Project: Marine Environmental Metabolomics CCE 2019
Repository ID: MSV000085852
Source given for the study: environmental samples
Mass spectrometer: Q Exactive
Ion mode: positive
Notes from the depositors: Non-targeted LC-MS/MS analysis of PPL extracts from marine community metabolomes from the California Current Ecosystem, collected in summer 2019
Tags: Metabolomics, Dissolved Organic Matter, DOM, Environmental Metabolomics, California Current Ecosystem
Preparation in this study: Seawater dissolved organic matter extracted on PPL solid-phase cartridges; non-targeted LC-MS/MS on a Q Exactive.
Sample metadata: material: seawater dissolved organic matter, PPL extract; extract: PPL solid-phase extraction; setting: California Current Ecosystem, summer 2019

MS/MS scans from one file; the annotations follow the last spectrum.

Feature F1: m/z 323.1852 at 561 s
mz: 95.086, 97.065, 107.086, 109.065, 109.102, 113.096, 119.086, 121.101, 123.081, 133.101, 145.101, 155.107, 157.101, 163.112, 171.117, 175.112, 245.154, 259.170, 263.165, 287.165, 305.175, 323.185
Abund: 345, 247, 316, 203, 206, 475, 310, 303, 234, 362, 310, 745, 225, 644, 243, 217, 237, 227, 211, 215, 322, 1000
ion: C7H11+, C6H9O+, C8H11+, C7H9O+, C8H13+, C7H13O+, C9H11+, C9H13+, C8H11O+, C10H13+, -, C9H15O2+, C12H13+, C11H15O+, C13H15+, C12H15O+, C16H21O2+ (C2H6O3 lost), C17H23O2+ (CH2O2 + H2O lost), C16H23O3+ (C2H4O2 lost), C18H23O3+ (2 H2O lost), C18H25O4+ (H2O lost), C18H27O5+ precursor
Feature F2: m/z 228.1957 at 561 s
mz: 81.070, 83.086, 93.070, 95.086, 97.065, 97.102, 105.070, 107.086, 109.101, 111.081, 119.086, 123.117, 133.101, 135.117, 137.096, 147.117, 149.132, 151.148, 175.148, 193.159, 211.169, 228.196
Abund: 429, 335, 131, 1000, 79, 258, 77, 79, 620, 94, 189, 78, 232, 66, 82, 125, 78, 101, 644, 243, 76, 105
ion: C6H9+, C6H11+, C7H9+, C7H11+, C6H9O+, C7H13+, C8H9+, C8H11+, C8H13+, C7H11O+, C9H11+, C9H15+, C10H13+ (C3H13NO2 lost), C10H15+ (C3H11NO2 lost), -, C11H15+ (C2H11NO2 lost), C11H17+ (C2H9NO2 lost), C11H19+ (C2H7NO2 lost), C13H19+ (2 H2O + NH3 lost), C13H21O+ (H2O + NH3 lost), C13H23O2+ (NH3 lost), C13H26NO2+ precursor
Feature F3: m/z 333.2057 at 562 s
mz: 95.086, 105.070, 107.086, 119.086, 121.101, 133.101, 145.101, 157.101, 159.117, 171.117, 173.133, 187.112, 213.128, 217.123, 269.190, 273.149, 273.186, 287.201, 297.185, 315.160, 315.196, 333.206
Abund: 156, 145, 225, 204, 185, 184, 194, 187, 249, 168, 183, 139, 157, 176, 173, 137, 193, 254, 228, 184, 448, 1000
ion: C7H11+, C8H9+, C8H11+, C9H11+, C9H13+, C10H13+, -, C12H13+, C12H15+, C13H15+, C13H17+, C13H15O+, C15H17O+, C14H17O2+, -, C17H21O3+ (C3H8O lost), -, C19H27O2+ (CH2O2 lost), C20H25O2+ (2 H2O lost), -, C20H27O3+ (H2O lost), C20H29O4+ precursor
Feature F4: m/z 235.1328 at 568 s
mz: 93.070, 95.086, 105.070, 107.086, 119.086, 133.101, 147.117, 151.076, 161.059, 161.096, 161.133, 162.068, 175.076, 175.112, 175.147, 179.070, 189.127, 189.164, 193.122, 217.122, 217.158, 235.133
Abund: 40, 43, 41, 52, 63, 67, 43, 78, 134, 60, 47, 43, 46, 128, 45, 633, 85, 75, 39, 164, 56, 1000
ion: C7H9+, C7H11+, C8H9+, C8H11+, C9H11+, C10H13+, C11H15+ (C3H4O3 lost), C9H11O2+ (C5H8O lost), C10H9O2+ (C4H10O lost), C11H13O+ (C3H6O2 lost), C12H17+ (C2H2O3 lost), -, C11H11O2+ (C3H8O lost), C12H15O+ (C2H4O2 lost), -, C10H11O3+ (C4H8 lost), C13H17O+ (CH2O2 lost), -, C12H17O2+ (C2H2O lost), C14H17O2+ (H2O lost), -, C14H19O3+ precursor
Feature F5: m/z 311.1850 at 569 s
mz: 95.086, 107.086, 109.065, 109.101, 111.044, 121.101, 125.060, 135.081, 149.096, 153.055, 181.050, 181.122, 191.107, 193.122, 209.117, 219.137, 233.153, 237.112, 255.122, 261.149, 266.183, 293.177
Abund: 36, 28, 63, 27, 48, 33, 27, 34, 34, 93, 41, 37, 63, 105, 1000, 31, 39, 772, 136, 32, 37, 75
ion: -, -, C7H9O+, -, C6H7O2+, -, -, -, -, C8H9O3+, C9H9O4+, -, C12H15O2+, C12H17O2+, C12H17O3+, -, -, C13H17O4+ (C4H10O lost), C13H19O5+ (C4H8 lost), -, -, -
Feature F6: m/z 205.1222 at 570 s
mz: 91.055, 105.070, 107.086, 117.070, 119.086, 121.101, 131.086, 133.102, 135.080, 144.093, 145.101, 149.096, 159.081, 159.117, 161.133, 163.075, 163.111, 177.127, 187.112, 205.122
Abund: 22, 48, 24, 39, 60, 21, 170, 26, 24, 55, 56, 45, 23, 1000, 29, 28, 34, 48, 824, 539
ion: -, C8H9+, -, -, C9H11+ (C4H6O2 lost), -, C10H11+ (C3H6O2 lost), -, -, -, -, C10H13O+ (C3H4O lost), -, C12H15+ (CH2O2 lost), -, -, -, C12H17O+ (CO lost), C13H15O+ (H2O lost), C13H17O2+ precursor
Feature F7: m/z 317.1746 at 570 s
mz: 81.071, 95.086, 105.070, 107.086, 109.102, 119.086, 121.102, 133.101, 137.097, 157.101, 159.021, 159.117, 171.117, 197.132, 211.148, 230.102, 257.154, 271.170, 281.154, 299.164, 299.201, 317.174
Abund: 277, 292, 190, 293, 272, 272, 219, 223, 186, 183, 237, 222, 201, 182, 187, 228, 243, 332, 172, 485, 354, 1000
ion: C6H9+, C7H11+, C8H9+, C8H11+, C8H13+, C9H11+, C9H13+, C10H13+, C9H13O+, C12H13+, -, C12H15+, C13H15+, C15H17+, C16H19+, -, C17H21O2+ (C2H4O2 lost), C18H23O2+ (CH2O2 lost), C19H21O2+ (2 H2O lost), C19H23O3+ (H2O lost), -, C19H25O4+ precursor
Feature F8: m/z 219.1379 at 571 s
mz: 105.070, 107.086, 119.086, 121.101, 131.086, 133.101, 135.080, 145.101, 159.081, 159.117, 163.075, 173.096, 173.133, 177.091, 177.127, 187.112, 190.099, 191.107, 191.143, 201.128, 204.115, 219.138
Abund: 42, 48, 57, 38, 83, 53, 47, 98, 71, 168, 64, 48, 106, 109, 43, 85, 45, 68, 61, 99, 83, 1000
ion: C8H9+, C8H11+, C9H11+, C9H13+ (C5H6O2 lost), C10H11+ (C4H8O2 lost), C10H13+ (C4H6O2 lost), C9H11O+ (C5H8O lost), -, C11H11O+ (C3H8O lost), C12H15+ (C2H4O2 lost), C10H11O2+ (C4H8 lost), -, C13H17+ (CH2O2 lost), C11H13O2+ (C3H6 lost), -, C13H15O+ (CH4O lost), C12H14O2+•, C12H15O2+ (C2H4 lost), C13H19O+ (CO lost), C14H17O+ (H2O lost), C13H16O2+•, C14H19O2+ precursor

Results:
F1 (323.1852): The ion is C18H27O5+. (p = 0.98)
F2 (228.1957): The ion is C13H26NO2+. (p = 1.00)
F3 (333.2057): Level 3: related to the [M+H-H2O]+ ion of 7-hydroxy-10-(hydroxymethyl)-4,8,11,15-tetramethylbicyclo[11.2.0]pentadeca-4,8,14-trien-6-one, CC1=CC(=O)C(O)C(C)=CC(CO)C(C)CC2C=C(C)C2CC1, with +O2 (+31.9898 Da). That gives C20H29O4+. The link is tentative.
F4 (235.1328): The ion is C14H19O3+. (p = 1.00)
F5 (311.1850): Ion formula probably C17H27O5+. (p = 0.83)
F6 (205.1222): The ion is C13H17O2+.
F7 (317.1746): The ion is C19H25O4+. (p = 1.00)
F8 (219.1379): The ion is C14H19O2+. (p = 1.00)
